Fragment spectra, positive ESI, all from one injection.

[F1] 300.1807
(107.0856, 11) = C8H11+ (loss of C7H15NO5)
(181.0861, 20) = C10H13O3+ (loss of C5H13NO2)
(181.1223, 10) = C11H17O2+ (loss of C4H9NO3)
(205.1225, 15) = C13H17O2+ (loss of C2H9NO3)
(207.1018, 9) = C12H15O3+ (loss of C3H11NO2)
(223.1331, 37) = C13H19O3+ (loss of C2H7NO2)
(225.1122, 20) = C12H17O4+ (loss of C3H9NO)
(247.1334, 9) = C15H19O3+ (loss of 2 H2O + NH3)
(265.1437, 42) = C15H21O4+ (loss of H2O + NH3)
(283.1542, 100) = C15H23O5+ (loss of NH3)
Annotation: C15H26NO5+; most likely C15H22O5 as [M+NH4]+. No structure assigned. Estimated probability 0.97. tR 4.6 min.

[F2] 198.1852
(81.0701, 31) = C6H9+ (loss of C6H15NO)
(83.0857, 73) = C6H11+ (loss of C6H13NO)
(95.0856, 31) = C7H11+ (loss of C5H13NO)
(97.1013, 68) = C7H13+ (loss of C5H11NO)
(107.0856, 35) = C8H11+ (loss of C4H13NO)
(111.0807, 28) = C7H11O+ (loss of C5H13N)
(138.1000, 28)
(163.1482, 99) = C12H19+ (loss of H2O + NH3)
(181.1586, 47) = C12H21O+ (loss of NH3)
(198.1855, 100) = precursor
Annotation: Composition C12H24NO+; not identified further. Estimated probability 1.00. tR 4.8 min.

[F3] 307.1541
(159.1169, 40) = C12H15+ (loss of C5H8O5)
(173.0962, 41) = C12H13O+ (loss of C5H10O4)
(187.1118, 53) = C13H15O+ (loss of C4H8O4)
(201.1273, 43) = C14H17O+ (loss of C3H6O4)
(229.1224, 51) = C15H17O2+ (loss of C2H6O3)
(247.1327, 42) = C15H19O3+ (loss of C2H4O2)
(261.1487, 36) = C16H21O3+ (loss of CH2O2)
(289.1440, 49) = C17H21O4+ (loss of H2O)
(289.1802, 39)
(307.1534, 100) = precursor
Annotation: Composition C17H23O5+; not identified further. Estimated probability 1.00. tR 4.7 min.

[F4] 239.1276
(105.0700, 24) = C8H9+ (loss of C5H10O4)
(107.0856, 22) = C8H11+ (loss of C5H8O4)
(119.0856, 40) = C9H11+ (loss of C4H8O4)
(133.1012, 43)
(161.0962, 55) = C11H13O+ (loss of C2H6O3)
(179.1067, 77) = C11H15O2+ (loss of C2H4O2)
(193.1224, 28) = C12H17O2+ (loss of CH2O2)
(207.1017, 77) = C12H15O3+ (loss of CH4O)
(221.1170, 36) = C13H17O3+ (loss of H2O)
(239.1273, 100) = precursor
Annotation: Level 3: related to the [M+H-H2O]+ ion of artemisinin, CC1CCC2C(C)C(=O)OC3OC4(C)CCC1C32OO4, with -C2H2 (-26.0157 Da). That gives C13H19O4+. Treat the relationship as a lead only. tR 4.7 min.

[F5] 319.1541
(157.1012, 26) = C12H13+ (loss of C6H10O5)
(199.1119, 32) = C14H15O+ (loss of C4H8O4)
(213.1274, 38) = C15H17O+ (loss of C3H6O4)
(241.1225, 48) = C16H17O2+ (loss of C2H6O3)
(255.1381, 49) = C17H19O2+ (loss of CH2O2 + H2O)
(259.1334, 37) = C16H19O3+ (loss of C2H4O2)
(273.1490, 29) = C17H21O3+ (loss of CH2O2)
(301.1439, 76) = C18H21O4+ (loss of H2O)
(301.1799, 33)
(319.1534, 100) = precursor
Annotation: Composition C18H23O5+; not identified further. Estimated probability 1.00. tR 4.6 min.

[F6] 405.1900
(109.0650, 16) = C7H9O+
(119.0855, 17) = C9H11+
(267.1384, 18) = C18H19O2+ (loss of C4H10O5)
(281.1538, 17) = C19H21O2+ (loss of C3H8O5)
(309.1486, 16) = C20H21O3+ (loss of C2H8O4)
(327.1595, 21) = C20H23O4+ (loss of C2H6O3)
(341.1754, 17) = C21H25O4+ (loss of CH2O2 + H2O)
(359.1861, 16) = C21H27O5+ (loss of CH2O2)
(387.1789, 21) = C22H27O6+ (loss of H2O)
(405.1907, 100) = precursor
Annotation: Composition C22H29O7+; not identified further. Estimated probability 0.99. tR 4.7 min.

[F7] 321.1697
(145.1011, 27)
(187.1119, 30) = C13H15O+ (loss of C5H10O4)
(215.1073, 27) = C14H15O2+ (loss of C4H10O3)
(229.1225, 27) = C15H17O2+ (loss of C3H8O3)
(243.1384, 35) = C16H19O2+ (loss of C2H6O3)
(257.1539, 35) = C17H21O2+ (loss of CH2O2 + H2O)
(261.1489, 26) = C16H21O3+ (loss of C2H4O2)
(275.1643, 34) = C17H23O3+ (loss of CH2O2)
(303.1591, 52) = C18H23O4+ (loss of H2O)
(321.1693, 100) = precursor
Annotation: Composition C18H25O5+; not identified further. Estimated probability 1.00. tR 4.7 min.

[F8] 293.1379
(145.1013, 28)
(159.1171, 26) = C12H15+ (loss of C4H6O5)
(173.0963, 34) = C12H13O+ (loss of C4H8O4)
(187.1117, 30) = C13H15O+ (loss of C3H6O4)
(215.1069, 31) = C14H15O2+ (loss of C2H6O3)
(233.1169, 30) = C14H17O3+ (loss of C2H4O2)
(247.1324, 23) = C15H19O3+ (loss of CH2O2)
(275.1285, 26) = C16H19O4+ (loss of H2O)
(275.1643, 23)
(293.1378, 100) = precursor
Annotation: Composition C16H21O5+; not identified further. Estimated probability 1.00. tR 4.8 min.

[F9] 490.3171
(81.0701, 4) = C6H9+
(93.0700, 6) = C7H9+
(95.0493, 3) = C6H7O+
(107.0856, 3) = C8H11+
(110.0965, 81) = C7H12N+
(416.3156, 9) = C26H42NO3+ (loss of C2H2O3)
(454.2939, 3) = C28H40NO4+ (loss of 2 H2O)
(472.3061, 38) = C28H42NO5+ (loss of H2O)
(490.3170, 100) = precursor
Annotation: Composition C28H44NO6+; not identified further. Estimated probability 1.00. tR 4.6 min.

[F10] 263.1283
(157.1014, 39) = C12H13+ (loss of C3H6O4)
(161.0963, 32) = C11H13O+ (loss of C4H6O3)
(175.1118, 35) = C12H15O+ (loss of C3H4O3)
(189.0911, 31) = C12H13O2+ (loss of C3H6O2)
(203.0701, 40) = C12H11O3+ (loss of C3H8O)
(203.1068, 63) = C13H15O2+ (loss of C2H4O2)
(217.1226, 41) = C14H17O2+ (loss of CH2O2)
(245.1177, 39) = C15H17O3+ (loss of H2O)
(245.1540, 38)
(263.1277, 100) = precursor
Annotation: Composition C15H19O4+; not identified further. Estimated probability 1.00. tR 4.7 min.

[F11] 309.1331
(99.0441, 31) = C5H7O2+
(119.0857, 29) = C9H11+ (loss of C7H10O6)
(175.0756, 28) = C11H11O2+ (loss of C5H10O4)
(189.0912, 35) = C12H13O2+ (loss of C4H8O4)
(203.1067, 33) = C13H15O2+ (loss of C3H6O4)
(217.1223, 30) = C14H17O2+ (loss of C2H4O4)
(231.1021, 37) = C14H15O3+ (loss of C2H6O3)
(231.1383, 32) = C15H19O2+ (loss of CH2O4)
(291.1593, 34)
(309.1318, 100) = precursor
Annotation: Composition C16H21O6+; not identified further. Estimated probability 1.00. tR 4.5 min.

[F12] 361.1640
(173.0963, 22) = C12H13O+ (loss of C8H12O5)
(201.0914, 20) = C13H13O2+ (loss of C7H12O4)
(209.1330, 16) = C16H17+ (loss of C4H8O6)
(237.1286, 26)
(255.1393, 17)
(269.1539, 20) = C18H21O2+ (loss of C2H4O4)
(283.1334, 17) = C18H19O3+ (loss of C2H6O3)
(315.1588, 24) = C19H23O4+ (loss of CH2O2)
(343.1540, 28) = C20H23O5+ (loss of H2O)
(361.1638, 100) = precursor
Annotation: Composition C20H25O6+; not identified further. Estimated probability 0.99. tR 4.8 min.

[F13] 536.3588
(93.0699, 4) = C7H9+
(110.0965, 70) = C7H12N+
(430.3318, 8) = C27H44NO3+ (loss of C3H6O4)
(448.3423, 14) = C27H46NO4+ (loss of C3H4O3)
(500.3376, 4) = C30H46NO5+ (loss of 2 H2O)
(518.3477, 16) = C30H48NO6+ (loss of H2O)
(536.3585, 100) = precursor
Annotation: Composition C30H50NO7+; not identified further. Estimated probability 0.99. tR 4.7 min.

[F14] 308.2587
(87.0441, 18) = C4H7O2+
(98.0601, 18) = C5H8NO+
(104.0706, 74) = C4H10NO2+
(116.0707, 48) = C5H10NO2+ (loss of C14H24)
(170.1176, 48) = C9H16NO2+ (loss of C10H18)
(172.1332, 50) = C9H18NO2+ (loss of C10H16)
(184.1334, 23) = C10H18NO2+ (loss of C9H16)
(238.1803, 40) = C14H24NO2+ (loss of C5H10)
(240.1960, 97) = C14H26NO2+ (loss of C5H8)
(308.2586, 100) = precursor
Annotation: Composition C19H34NO2+; not identified further. Estimated probability 1.00. tR 4.6 min.

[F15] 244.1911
(81.0700, 10) = C6H9+ (loss of C7H17NO3)
(83.0856, 9) = C6H11+ (loss of C7H15NO3)
(95.0855, 9) = C7H11+ (loss of C6H15NO3)
(107.0855, 7) = C8H11+ (loss of C5H15NO3)
(121.1011, 7) = C9H13+ (loss of C4H13NO3)
(163.1481, 18) = C12H19+ (loss of CH7NO3)
(180.1746, 33) = C12H22N+ (loss of CH2O2 + H2O)
(181.1586, 7) = C12H21O+ (loss of CH5NO2)
(208.1695, 7) = C13H22NO+ (loss of 2 H2O)
(226.1802, 100) = C13H24NO2+ (loss of H2O)
Annotation: C13H26NO3+; most likely C13H25NO3 as [M+H]+. No structure assigned. Estimated probability 0.99. tR 4.8 min.
Possible structures for C13H25NO3 [M+H]+ (probability): 13-amino-13-oxotridecanoic acid, NC(=O)CCCCCCCCCCCC(=O)O (in silico) 0.21; not listed 0.79

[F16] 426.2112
(285.1485, 48) = C18H21O3+ (loss of C3H11NO5)
(313.1443, 49) = C19H21O4+ (loss of C2H11NO4)
(331.1543, 71) = C19H23O5+ (loss of C2H9NO3)
(345.1702, 50) = C20H25O5+ (loss of CH7NO3)
(359.1494, 63) = C20H23O6+ (loss of CH9NO2)
(363.1805, 42) = C20H27O6+ (loss of CH5NO2)
(373.1635, 45) = C21H25O6+ (loss of 2 H2O + NH3)
(377.1603, 48) = C20H25O7+ (loss of CH7NO)
(391.1767, 100) = C21H27O7+ (loss of H2O + NH3)
(409.1888, 60)
Annotation: C21H32NO8+; most likely C21H28O8 as [M+NH4]+. No structure assigned. Estimated probability 0.96. tR 4.6 min.

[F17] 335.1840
(215.1070, 48) = C14H15O2+ (loss of C5H12O3)
(229.1226, 47) = C15H17O2+ (loss of C4H10O3)
(243.1382, 46) = C16H19O2+ (loss of C3H8O3)
(257.1176, 49) = C16H17O3+ (loss of C3H10O2)
(271.1696, 50) = C18H23O2+ (loss of CH2O2 + H2O)
(275.1282, 46) = C16H19O4+ (loss of C3H8O)
(289.1436, 48) = C17H21O4+ (loss of C2H6O)
(317.1382, 53)
(317.1749, 63) = C19H25O4+ (loss of H2O)
(335.1852, 100) = precursor
Annotation: Composition C19H27O5+; not identified further. Estimated probability 1.00. tR 4.7 min.

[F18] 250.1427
(97.0649, 17) = C6H9O+ (loss of C8H11NO2)
(134.0964, 8) = C9H12N+ (loss of C5H8O3)
(162.0912, 10) = C10H12NO+ (loss of C4H8O2)
(162.1274, 7) = C11H16N+ (loss of C3H4O3)
(172.1115, 4) = C12H14N+ (loss of C2H6O3)
(176.1057, 3)
(182.0496, 7)
(190.1226, 37) = C12H16NO+ (loss of C2H4O2)
(191.1304, 6) = C12H17NO+•
(250.1439, 100) = precursor
Annotation: Composition C14H20NO3+; not identified further. Estimated probability 1.00. tR 4.7 min.

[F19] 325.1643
(173.0961, 64) = C12H13O+ (loss of C5H12O5)
(187.1116, 72) = C13H15O+ (loss of C4H10O5)
(201.1274, 61) = C14H17O+ (loss of C3H8O5)
(215.1064, 59) = C14H15O2+ (loss of C3H10O4)
(229.1223, 68) = C15H17O2+ (loss of C2H8O4)
(233.1171, 63) = C14H17O3+ (loss of C3H8O3)
(247.1329, 100) = C15H19O3+ (loss of C2H6O3)
(275.1280, 68) = C16H19O4+ (loss of CH6O2)
(307.1542, 78) = C17H23O5+ (loss of H2O)
(325.1631, 75) = precursor
Annotation: C17H25O6+; most likely C17H24O6 as [M+H]+. No structure assigned. Estimated probability 0.75. tR 4.7 min.

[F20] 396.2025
(255.1389, 35) = C17H19O2+ (loss of C3H11NO5)
(283.1330, 34) = C18H19O3+ (loss of C2H11NO4)
(301.1439, 59) = C18H21O4+ (loss of C2H9NO3)
(315.1593, 43) = C19H23O4+ (loss of CH7NO3)
(329.1385, 39) = C19H21O5+ (loss of CH9NO2)
(333.1702, 40) = C19H25O5+ (loss of CH5NO2)
(343.1541, 35) = C20H23O5+ (loss of 2 H2O + NH3)
(347.1492, 32) = C19H23O6+ (loss of CH7NO)
(361.1650, 100) = C20H25O6+ (loss of H2O + NH3)
(379.1758, 84) = C20H27O7+ (loss of NH3)
Annotation: C20H30NO7+; most likely C20H26O7 as [M+NH4]+. No structure assigned. Estimated probability 0.96. tR 4.7 min.

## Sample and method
Source given for the study: environmental samples
Instrument: Q Exactive
Preparation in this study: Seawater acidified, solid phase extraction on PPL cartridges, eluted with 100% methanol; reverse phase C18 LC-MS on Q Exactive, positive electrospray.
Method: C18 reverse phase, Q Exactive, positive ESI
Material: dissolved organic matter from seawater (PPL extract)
Extract: solid phase extraction (PPL), methanol
Project: Lab ETNP 2017 and 2018
Keywords: DOM, marine metabolomes
